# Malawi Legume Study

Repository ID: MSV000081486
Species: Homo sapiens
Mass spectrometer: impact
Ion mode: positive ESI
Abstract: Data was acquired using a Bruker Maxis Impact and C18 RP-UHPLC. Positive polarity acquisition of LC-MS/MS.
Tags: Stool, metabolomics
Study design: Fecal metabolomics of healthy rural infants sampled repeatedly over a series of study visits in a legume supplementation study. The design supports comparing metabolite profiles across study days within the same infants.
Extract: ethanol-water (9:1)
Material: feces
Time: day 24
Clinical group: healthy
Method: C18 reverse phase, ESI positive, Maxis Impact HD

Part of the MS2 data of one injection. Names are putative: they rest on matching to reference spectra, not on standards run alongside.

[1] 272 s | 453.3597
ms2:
  399.3249: 1.000  # C27H43O2+
  381.3160: 0.453  # C27H41O+
  417.3345: 0.385  # C27H45O3+
  400.3315: 0.303
  253.1961: 0.265
  281.2228: 0.128
  418.3449: 0.127
  382.3172: 0.115
  143.1084: 0.112
  271.2049: 0.089
  131.0829: 0.075
  145.1023: 0.064  # C11H13+
  282.2280: 0.061
  93.0711: 0.060
  255.2066: 0.057
  135.1165: 0.055  # C10H15+
  147.1169: 0.052  # C11H15+
  159.1190: 0.052
  213.1633: 0.052  # C16H21+
  161.1304: 0.051
  140.0686: 0.050
  254.1993: 0.050
Interpretation: C27H48O5, [M+H]+: CC(CO)C(O)CCC(C)C1CCC2C3C(O)CC4CC(O)CCC4(C)C3CC(O)C12C or an isomer (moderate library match). Ambiguous: 5beta-Bufol (CC(CCCC(C)(O)CO)C1CCC2C3C(O)CC4CC(O)CCC4(C)C3CC(O)C12C) fits too. Compound class: Lipids and lipid-like molecules > Steroids and steroid derivatives.

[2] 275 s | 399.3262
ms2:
  381.3174: 1.000  # C27H41O+
  399.3273: 0.850  # C27H43O2+ precursor
  145.1029: 0.435
  363.3043: 0.398  # C27H39+
  382.3161: 0.344
  185.1297: 0.331
  227.1808: 0.318  # C17H23+
  295.2443: 0.274  # C22H31+
  157.1004: 0.271  # C12H13+
  107.0846: 0.237  # C8H11+
  213.1622: 0.224  # C16H21+
  127.1112: 0.214  # C8H15O+
  254.2049: 0.211
  119.0825: 0.204
  187.1423: 0.201
  229.1961: 0.201  # C17H25+
  173.1355: 0.167
  243.2092: 0.161  # C18H27+
  161.1391: 0.154
  147.1171: 0.151  # C11H15+
  135.1164: 0.147  # C10H15+
  195.1161: 0.141  # C15H15+
Interpretation: Ion formula C27H43O2+; adduct and structure open. Class: Steroids and steroid derivatives. May be an in-source fragment.

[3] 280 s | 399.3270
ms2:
  381.3161: 1.000  # C27H41O+
  399.3271: 0.886  # C27H43O2+ precursor
  382.3214: 0.516
  383.3328: 0.265
  145.0990: 0.163
  213.1594: 0.163
  211.1441: 0.138
  159.1183: 0.136
  363.3064: 0.134  # C27H39+
  256.2159: 0.115
  380.2212: 0.100
  133.0991: 0.098
  227.1820: 0.097
  383.2920: 0.092  # C26H39O2+
  127.1119: 0.088  # C8H15O+
  134.1046: 0.087
  253.1959: 0.087  # C19H25+
  229.1900: 0.081
  142.9626: 0.080
  119.0842: 0.078
  79.0602: 0.075
  173.1259: 0.071
Interpretation: Ion formula C27H43O2+; adduct and structure open. Class: Steroids and steroid derivatives. May be an in-source fragment.

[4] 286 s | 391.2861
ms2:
  373.2750: 1.000  # C24H37O3+
  355.2633: 0.450  # C24H35O2+
  391.2833: 0.297  # C24H39O4+ precursor
  356.2746: 0.237
  389.2711: 0.226
  327.2654: 0.221
  309.2540: 0.157
  374.2726: 0.154
  199.1481: 0.138  # C15H19+
  135.1183: 0.119
  215.1813: 0.118  # C16H23+
  201.1603: 0.100
  213.1669: 0.096
  159.1156: 0.094
  338.2560: 0.094
  277.2059: 0.091
  196.1440: 0.087
  161.1353: 0.084
  147.1179: 0.081  # C11H15+
  229.1543: 0.081
  109.1028: 0.078
  326.1527: 0.078
Interpretation: Ion formula C24H39O4+; adduct and structure open. Class: Steroids and steroid derivatives.

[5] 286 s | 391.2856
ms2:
  373.2752: 1.000  # C24H37O3+
  355.2625: 0.930  # C24H35O2+
  391.2852: 0.430  # C24H39O4+ precursor
  327.2705: 0.335  # C23H35O+
  356.2946: 0.305
  374.2773: 0.279
  337.2534: 0.176  # C24H33O+
  147.1154: 0.154
  356.2650: 0.129
  185.1341: 0.124  # C14H17+
  339.2696: 0.111
  309.2632: 0.107
  357.3015: 0.106
  389.2623: 0.095
  199.1485: 0.093  # C15H19+
  201.1650: 0.088  # C15H21+
  133.0982: 0.087
  328.2767: 0.083
  161.1344: 0.082
  159.1186: 0.077
  171.1165: 0.068  # C13H15+
  213.1659: 0.062
Interpretation: Ion formula C24H39O4+; adduct and structure open. Class: Steroids and steroid derivatives.

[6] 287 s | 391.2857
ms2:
  373.2755: 1.000  # C24H37O3+
  355.2648: 0.817  # C24H35O2+
  391.2872: 0.472  # C24H39O4+ precursor
  374.2761: 0.253
  356.2888: 0.215
  337.2529: 0.173  # C24H33O+
  159.1169: 0.146  # C12H15+
  133.0999: 0.109
  145.1007: 0.091  # C11H13+
  147.1167: 0.079  # C11H15+
  173.1306: 0.078
  327.2715: 0.074
  355.2281: 0.070
  215.1813: 0.068  # C16H23+
  105.0711: 0.066  # C8H9+
  185.1369: 0.066
  161.1329: 0.063  # C12H17+
  135.1165: 0.058  # C10H15+
  199.1451: 0.050
  213.1641: 0.048  # C16H21+
  175.1472: 0.048  # C13H19+
  375.2783: 0.047
Interpretation: Ion formula C24H39O4+; adduct and structure open. Class: Steroids and steroid derivatives.

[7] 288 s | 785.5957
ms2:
  357.2789: 1.000  # C24H37O2+
  375.2846: 0.350
  358.2885: 0.283
  339.2688: 0.131  # C24H35O+
  376.3001: 0.091
  359.2829: 0.074
  392.2747: 0.074
  391.2836: 0.071  # C24H39O4+
  570.1569: 0.071
  356.2727: 0.070
  135.1173: 0.066  # C10H15+
  374.2945: 0.063
  736.3530: 0.063
  261.1882: 0.061
  373.2669: 0.061
  533.2183: 0.058
  159.1190: 0.055
  184.0690: 0.055
  476.8497: 0.055
  189.1718: 0.052
  610.2958: 0.052
  251.2061: 0.050
Interpretation: Ion formula C48H81O8+; adduct and structure open.

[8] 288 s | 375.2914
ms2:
  357.2817: 1.000  # C24H37O2+
  135.1169: 0.220  # C10H15+
  355.2600: 0.161
  215.1765: 0.149
  161.1312: 0.145
  373.2807: 0.127
  358.2867: 0.122
  340.2692: 0.118
  235.1727: 0.114
  121.1001: 0.101  # C9H13+
  133.1026: 0.101
  356.2624: 0.100
  195.1379: 0.096  # C12H19O2+
  275.2053: 0.096
  221.1603: 0.091
  163.1459: 0.088
  339.2659: 0.088  # C24H35O+
  177.1254: 0.082
  149.0609: 0.080  # C9H9O2+
  209.1544: 0.074  # C13H21O2+
  147.1177: 0.072  # C11H15+
  247.1722: 0.072
Interpretation: Ion formula C24H39O3+; adduct and structure open. Class: Steroids and steroid derivatives.

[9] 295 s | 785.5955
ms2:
  357.2793: 1.000  # C24H37O2+
  375.2892: 0.376  # C24H39O3+
  358.2832: 0.252
  339.2686: 0.108  # C24H35O+
  376.2899: 0.101
  261.1877: 0.046
  135.1151: 0.040
  340.2726: 0.037
  359.2844: 0.031
  147.1178: 0.031
  201.1638: 0.027
  149.1323: 0.025
  377.2962: 0.024
  247.1689: 0.024
  321.2563: 0.024
  275.2030: 0.023
  243.2115: 0.021
Interpretation: Ion formula C48H81O8+; adduct and structure open. Class: Steroids and steroid derivatives.

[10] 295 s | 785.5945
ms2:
  357.2789: 1.000  # C24H37O2+
  375.2902: 0.496  # C24H39O3+
  358.2836: 0.229
  376.2923: 0.159
  339.2702: 0.087  # C24H35O+
  391.2820: 0.037
  340.2746: 0.033
  135.1167: 0.030
  359.2845: 0.030
  161.1324: 0.029
  215.1781: 0.024
  175.1482: 0.022
Interpretation: Ion formula C48H81O8+; adduct and structure open. Class: Steroids and steroid derivatives.

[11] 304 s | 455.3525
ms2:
  455.3526: 1.000  # C30H47O3+ precursor
  437.3391: 0.100  # C30H45O2+
  407.3277: 0.098
  285.2233: 0.046  # C20H29O+
  419.3296: 0.042  # C30H43O+
  109.1023: 0.038  # C8H13+
  271.2054: 0.033  # C19H27O+
  119.0845: 0.032  # C9H11+
  411.3242: 0.030  # C28H43O2+
  107.0844: 0.029  # C8H11+
  147.1182: 0.029  # C11H15+
  253.1938: 0.029  # C19H25+
  183.1181: 0.027  # C14H15+
  97.1001: 0.027  # C7H13+
  267.2085: 0.027
  408.3462: 0.027
  169.0996: 0.026
  145.0984: 0.026
  251.1869: 0.026
  215.1427: 0.025  # C15H19O+
  95.0833: 0.025
  187.1498: 0.024
Interpretation: Ion formula C30H47O3+; adduct and structure open.

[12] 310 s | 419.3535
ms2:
  383.3288: 1.000  # C27H43O+
  401.3402: 0.280  # C27H45O2+
  384.3367: 0.256
  417.3380: 0.251
  147.1163: 0.242  # C11H15+
  255.2092: 0.222
  402.3411: 0.203
  189.1657: 0.198
  163.1454: 0.155
  369.0217: 0.128
  227.1881: 0.118
  137.1312: 0.114
  201.1401: 0.111
  381.3313: 0.111
  99.0794: 0.106  # C6H11O+
  159.1205: 0.101
  364.3136: 0.099
  202.1684: 0.094
  370.9142: 0.092
  160.1222: 0.087
  283.2433: 0.087
  119.0886: 0.085
Interpretation: Ion formula C27H47O3+; adduct and structure open. Class: Steroids and steroid derivatives.
Chance of each structure: 7alpha,25-dihydroxycholesterol, CC(CCCC(C)(C)O)C1CCC2C3C(O)C=C4CC(O)CCC4(C)C3CCC12C as [M+H]+ (0.18); 24S,25-dihydroxycholesterol, CC(CCC(O)C(C)(C)O)C1CCC2C3CC=C4CC(O)CCC4(C)C3CCC12C as [M+H]+ (0.06); 7alpha,12alpha-dihydroxy-5beta-cholestan-3-one, CC(C)CCCC(C)C1CCC2C3C(O)CC4CC(=O)CCC4(C)C3CC(O)C12C as [M+H]+ (0.06); 5beta-cholestane-3alpha,7alpha,12alpha,26-tetrol, CC(CO)CCCC(C)C1CCC2C3C(O)CC4CC(O)CCC4(C)C3CC(O)C12C as [M+H-H2O]+ (0.06); other (0.64)

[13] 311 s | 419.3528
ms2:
  383.3316: 1.000  # C27H43O+
  401.3409: 0.830  # C27H45O2+
  402.3423: 0.294
  384.3303: 0.265
  365.3200: 0.184  # C27H41+
  201.1624: 0.176  # C15H21+
  119.0860: 0.166  # C9H11+
  121.1029: 0.164
  175.1471: 0.163  # C13H19+
  255.2088: 0.146
  99.0816: 0.138  # C6H11O+
  161.1344: 0.135
  159.1173: 0.133  # C12H15+
  283.2498: 0.130
  229.1979: 0.120
  189.1635: 0.118  # C14H21+
  135.1154: 0.111
  325.2898: 0.106  # C24H37+
  199.1507: 0.100
  149.1331: 0.096  # C11H17+
  213.1687: 0.091
  177.1638: 0.087  # C13H21+
Interpretation: Ion formula C27H47O3+; adduct and structure open. Class: Steroids and steroid derivatives.

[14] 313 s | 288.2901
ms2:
  288.2898: 1.000  # C17H38NO2+ precursor
  270.2795: 0.893  # C17H36NO+
  271.2817: 0.128
  252.2618: 0.099
  285.1595: 0.093
  278.0567: 0.080
  215.1624: 0.076
  263.9536: 0.070
  187.2105: 0.064
  240.2838: 0.064
  273.2869: 0.060
  201.1227: 0.058
  223.1207: 0.058
  263.8989: 0.058
  268.1825: 0.058
  155.1429: 0.056  # C10H19O+
  187.1467: 0.056
  220.9311: 0.054
  90.9775: 0.049
  142.9375: 0.049
  192.0539: 0.049
  277.1545: 0.047
Interpretation: Ion formula C17H38NO2+; adduct and structure open.

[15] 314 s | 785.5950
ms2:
  357.2797: 1.000  # C24H37O2+
  358.2823: 0.260
  375.2900: 0.185  # C24H39O3+
  785.5947: 0.132  # C48H81O8+ precursor
  339.2688: 0.059  # C24H35O+
  376.2924: 0.057
  215.1794: 0.031
  767.5865: 0.030
  247.1704: 0.030
  221.1529: 0.027
  359.2852: 0.027
Interpretation: Ion formula C48H81O8+; adduct and structure open. Class: Steroids and steroid derivatives.

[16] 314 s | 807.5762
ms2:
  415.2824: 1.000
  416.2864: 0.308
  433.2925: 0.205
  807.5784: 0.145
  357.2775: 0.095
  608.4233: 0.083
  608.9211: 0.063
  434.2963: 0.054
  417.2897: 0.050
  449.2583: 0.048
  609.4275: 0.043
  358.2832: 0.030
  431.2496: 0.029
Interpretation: Ion formula C48H80NaO8+; adduct and structure open. Class: Steroids and steroid derivatives.

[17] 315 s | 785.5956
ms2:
  357.2798: 1.000  # C24H37O2+
  358.2832: 0.251
  375.2901: 0.170  # C24H39O3+
  785.5955: 0.124  # C48H81O8+ precursor
  339.2693: 0.057  # C24H35O+
  376.2943: 0.041
  215.1797: 0.035
  359.2860: 0.035
  767.5848: 0.030
  247.1700: 0.028
  195.1377: 0.027
  321.2587: 0.023
  221.1542: 0.023
  175.1480: 0.022
  243.2113: 0.021
  261.1860: 0.021
Interpretation: Ion formula C48H81O8+; adduct and structure open. Class: Steroids and steroid derivatives.

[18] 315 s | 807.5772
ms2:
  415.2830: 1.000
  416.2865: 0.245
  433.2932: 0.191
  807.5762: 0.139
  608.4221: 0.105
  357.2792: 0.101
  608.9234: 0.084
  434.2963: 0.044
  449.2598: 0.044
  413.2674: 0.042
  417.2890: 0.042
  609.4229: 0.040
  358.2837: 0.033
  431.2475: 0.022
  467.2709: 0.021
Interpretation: Ion formula C48H80NaO8+; adduct and structure open. Class: Steroids and steroid derivatives.

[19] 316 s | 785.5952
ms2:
  357.2799: 1.000  # C24H37O2+
  358.2831: 0.251
  375.2899: 0.173  # C24H39O3+
  785.5958: 0.125  # C48H81O8+ precursor
  339.2696: 0.063  # C24H35O+
  376.2942: 0.044
  215.1800: 0.037
  359.2875: 0.033
  767.5852: 0.032
  247.1702: 0.031
  195.1382: 0.029
  175.1491: 0.023
  161.1328: 0.023
  221.1540: 0.023
  261.1855: 0.023
  321.2579: 0.022
  243.2113: 0.021
  275.2012: 0.021
Interpretation: Ion formula C48H81O8+; adduct and structure open. Class: Steroids and steroid derivatives.

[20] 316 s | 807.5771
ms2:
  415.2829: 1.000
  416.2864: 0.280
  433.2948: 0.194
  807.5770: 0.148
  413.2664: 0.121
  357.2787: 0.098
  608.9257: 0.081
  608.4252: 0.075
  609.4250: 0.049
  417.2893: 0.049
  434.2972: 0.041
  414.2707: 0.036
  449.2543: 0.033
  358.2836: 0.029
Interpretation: Ion formula C48H80NaO8+; adduct and structure open. Class: Steroids and steroid derivatives.
